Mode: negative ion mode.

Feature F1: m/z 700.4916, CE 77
strong (>30%): 253.217 [C16H29O2-] 267.233 [C17H31O2-]
medium (5-30%): 78.959 [O3P-] 140.012 [C2H7NO4P-]
weak (<5%): 96.912 157.129 179.841 253.189 253.840 450.264 578.034 578.144
Assignment: Level 3: PE 16:1_17:1 | C38H72NO8P | [M-H]-. Eluted at 1.1 min.

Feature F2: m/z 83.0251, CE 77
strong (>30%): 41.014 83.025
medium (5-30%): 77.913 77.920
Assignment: Ion formula C3H3N2O-; adduct and structure open. Estimated probability 1.00. Eluted at 1.1 min.
Chance of each structure for C3H4N2O [M-H]-: 1,3-Dihydroimidazol-2-one, O=c1[nH]cc[nH]1, p=28%; Cyanoacetamide, N#CCC(N)=O, p=5%; 4H-1,3-oxazol-5-imine, N=C1CN=CO1, p=5%; none of these, p=62%

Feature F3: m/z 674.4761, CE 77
strong (>30%): 78.959 [O3P-] 241.219 253.217 [C16H29O2-] 267.233 [C17H31O2-]
medium (5-30%): 78.908 227.201 [C14H27O2-] 239.201 [C15H27O2-] 255.235 557.389
weak (<5%): 197.811
Assignment: Likely formula C36H70NO8P ([M-H]-, ion C36H69NO8P-). Likely class: Glycerophospholipids. Estimated probability 1.00. Eluted at 1.1 min.

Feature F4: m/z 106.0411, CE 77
strong (>30%): 41.015 106.041 [C5H4N3- precursor]
medium (5-30%): 64.019 [C4H2N- (loss of CH2N2)] 65.015 [C3HN2- (loss of C2H3N)]
Assignment: Likely formula C5H5N3 ([M-H]-, ion C5H4N3-). Estimated probability 0.90. Eluted at 1.1 min.
Chance of each structure for C5H5N3 [M-H]-: 5-ethynyl-1H-imidazol-2-amine, C#Cc1cnc(N)[nH]1, p=11%; CC(CC#N)=NC#N (in silico), p=4%; none of these, p=85%

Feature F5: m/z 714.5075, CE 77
strong (>30%): 253.217 [C16H29O2-] 281.248 [C18H33O2-]
medium (5-30%): 78.959 [O3P-] 140.012 [C2H7NO4P-] 267.233 [C17H31O2-]
weak (<5%): 196.038 478.294
Assignment: Head-group and chain ions give phosphatidylethanolamine: PE 16:1_18:1, C39H74NO8P, [M-H]-. Eluted at 1.1 min.

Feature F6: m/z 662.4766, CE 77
strong (>30%): 227.202 [C14H27O2-] 255.233 [C16H31O2-]
medium (5-30%): 78.959 [O3P-] 140.011 [C2H7NO4P-]
weak (<5%): 196.038 241.217
Assignment: PE 14:0_16:0, C35H70NO8P, [M-H]-; phosphatidylethanolamine by its class-specific fragments. Eluted at 1.1 min.

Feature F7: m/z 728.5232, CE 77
strong (>30%): 267.233 [C17H31O2-] 281.248 [C18H33O2-]
medium (5-30%): 78.959 [O3P-] 140.012 [C2H7NO4P-]
weak (<5%): 196.038 [C5H11NO5P-] 253.217 [C16H29O2-] 295.264 [C19H35O2-]
Assignment: phosphatidylethanolamine; PE 17:1_18:1; C40H76NO8P; [M-H]-. Chain lengths come from the fragments; sn-positions and double-bond positions are open. Eluted at 1.1 min.

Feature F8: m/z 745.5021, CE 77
strong (>30%): 253.217 [C16H29O2-] 281.249 [C18H33O2-]
medium (5-30%): 78.959 [O3P-] 152.996 [C3H6O5P-] 282.251
weak (<5%): 151.108 171.007 [C3H8O6P-] 253.183 255.233 267.233 279.231 507.454 509.286 745.504 [C40H74O10P- precursor]
Assignment: PG 16:1_18:1, C40H75O10P, [M-H]-; phosphatidylglycerol (or its isomer BMP) by its class-specific fragments. Eluted at 1.1 min.

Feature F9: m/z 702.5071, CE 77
strong (>30%): 255.233 [C16H31O2-] 267.233 [C17H31O2-]
medium (5-30%): 78.959 [O3P-]
weak (<5%): 140.012 [C2H7NO4P-] 196.038 253.217 [C16H29O2-] 281.248 452.279
Assignment: [M-H]- of PE 16:0_17:1, C38H74NO8P (rule-based lipid annotation). Eluted at 1.1 min.

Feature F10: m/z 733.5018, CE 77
strong (>30%): 255.233 [C16H31O2-] 267.233 [C17H31O2-]
medium (5-30%): 78.959 [O3P-] 152.996 [C3H6O5P-] 253.217 [C16H29O2-] 281.248 [C18H33O2-] 733.509 [C39H74O10P- precursor]
weak (<5%): 85.945 133.972 171.007 [C3H8O6P-] 269.249 446.477 460.731 496.037
Assignment: phosphatidylglycerol (or its isomer BMP); PG 16:0_17:1; C39H75O10P; [M-H]-. Chain lengths come from the fragments; sn-positions and double-bond positions are open. Eluted at 1.1 min.

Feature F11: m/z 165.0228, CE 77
strong (>30%): 93.035 96.960 [HO4S- (loss of C5H8)] 165.023 [C5H9O4S- precursor]
medium (5-30%): 59.968 74.991 [C2H3OS- (loss of C3H6O3)] 79.958 92.027 95.953 99.992 134.985 137.025 149.010
Assignment: Ion formula C5H9O4S-; adduct and structure open. This ion alone may not settle the call. Estimated probability 0.95. Eluted at 1.1 min.

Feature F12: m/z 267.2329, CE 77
strong (>30%): 267.233 [C17H31O2- precursor]
medium (5-30%): 58.080 93.952 131.145 [C8H19O-]
Assignment: Ion formula C17H31O2-; adduct and structure open. Possibly formed in the source. Estimated probability 0.99. Eluted at 1.1 min.

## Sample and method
Sample origin: Escherichia coli
MS platform: Thermo Orbitrap Exploris 240
Preparation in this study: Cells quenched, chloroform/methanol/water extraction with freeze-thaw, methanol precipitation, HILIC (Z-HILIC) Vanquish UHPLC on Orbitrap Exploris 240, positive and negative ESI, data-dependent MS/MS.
Dose: 4x MIC
Material: bacterial cell pellet
Time: 2 h
Strain: clinical isolate
Study: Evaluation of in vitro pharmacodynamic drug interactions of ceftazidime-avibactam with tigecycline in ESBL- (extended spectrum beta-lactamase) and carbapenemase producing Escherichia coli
